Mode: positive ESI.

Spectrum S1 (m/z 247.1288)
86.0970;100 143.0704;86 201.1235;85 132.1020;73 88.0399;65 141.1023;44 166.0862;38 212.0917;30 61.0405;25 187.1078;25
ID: C10H18N2O5, [M+H]+: aspartylleucine or an isomer (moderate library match). CC(C)CC(NC(=O)C(N)CC(=O)O)C(=O)O. Observed at 37 s.
Peaks: 212.0917: C10H14NO4+ loss of H2O + NH3; 201.1235: C9H17N2O3+ loss of CH2O2; 187.1078: C8H15N2O3+ loss of C2H4O2; 166.0862: C9H12NO2+ loss of CH7NO3; 141.1023: C7H13N2O+ loss of C3H6O4; 132.1020: C6H14NO2+ loss of C4H5NO3; 88.0399: C3H6NO2+ loss of C7H13NO3; 86.0970: C5H12N+ loss of C5H7NO5

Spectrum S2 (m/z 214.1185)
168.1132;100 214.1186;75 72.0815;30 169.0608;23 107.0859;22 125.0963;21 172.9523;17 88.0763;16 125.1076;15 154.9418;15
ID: C9H16N3O3+; most likely C9H15N3O3 as [M+H]+. No structure assigned. Observed at 38 s.
Peaks: 214.1186: C9H16N3O3+ (precursor); 169.0608: C7H9N2O3+ loss of C2H7N; 168.1132: C8H14N3O+ loss of CH2O2; 125.1076: C7H13N2+ loss of C2H3NO3; 125.0963: C8H13O+ loss of CH3N3O2; 107.0859: C8H11+ loss of CH5N3O3; 88.0763: C4H10NO+ loss of C5H6N2O2; 72.0815: C4H10N+ loss of C5H6N2O3

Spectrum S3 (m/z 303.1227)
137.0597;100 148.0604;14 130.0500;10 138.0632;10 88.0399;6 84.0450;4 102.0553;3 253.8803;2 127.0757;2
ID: C17H19O5+; most likely C17H18O5 as [M+H]+. No structure assigned. Observed at 123 s.
Peaks: 137.0597: C8H9O2+ loss of C9H10O3

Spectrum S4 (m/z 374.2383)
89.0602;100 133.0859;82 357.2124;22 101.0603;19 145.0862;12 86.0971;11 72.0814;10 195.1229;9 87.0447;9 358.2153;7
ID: C15H36NO9+; most likely C15H32O9 as [M+NH4]+. No structure assigned. Observed at 128 s.
Chance of each structure for C15H32O9 [M+NH4]+: 1,3-bis[2-[2-(2-hydroxyethoxy)ethoxy]ethoxy]propan-2-ol, OCCOCCOCCOCC(O)COCCOCCOCCO (0.32); OCCOCCOCC(COCCOCCO)OCCOCCO (0.07); OCCOCCOCCOCCOCCOCCOCC(O)CO (0.04); none of these (0.57)
Peaks: 357.2124: C15H33O9+ loss of NH3; 195.1229: C8H19O5+ loss of C7H17NO4; 145.0862: C7H13O3+; 133.0859: C6H13O3+; 101.0603: C5H9O2+; 89.0602: C4H9O2+; 87.0447: C4H7O2+

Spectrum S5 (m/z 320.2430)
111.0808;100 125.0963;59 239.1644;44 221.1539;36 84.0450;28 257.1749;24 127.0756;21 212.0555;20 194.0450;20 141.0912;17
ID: Ion formula C16H34NO5+; adduct and structure open. Observed at 154 s.
Peaks: 257.1749: C14H25O4+ loss of C2H9NO; 239.1644: C14H23O3+ loss of C2H11NO2; 221.1539: C14H21O2+ loss of C2H13NO3; 141.0912: C8H13O2+ loss of C8H21NO3; 127.0756: C7H11O2+ loss of C9H23NO3; 125.0963: C8H13O+ loss of C8H21NO4; 111.0808: C7H11O+

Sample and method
Organism or sample type: Homo sapiens
Instrument: Q Exactive
Study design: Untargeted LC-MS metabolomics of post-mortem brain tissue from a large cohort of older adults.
Run details: material: brain tissue
Dataset: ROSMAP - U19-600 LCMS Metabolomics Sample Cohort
Keywords: brain
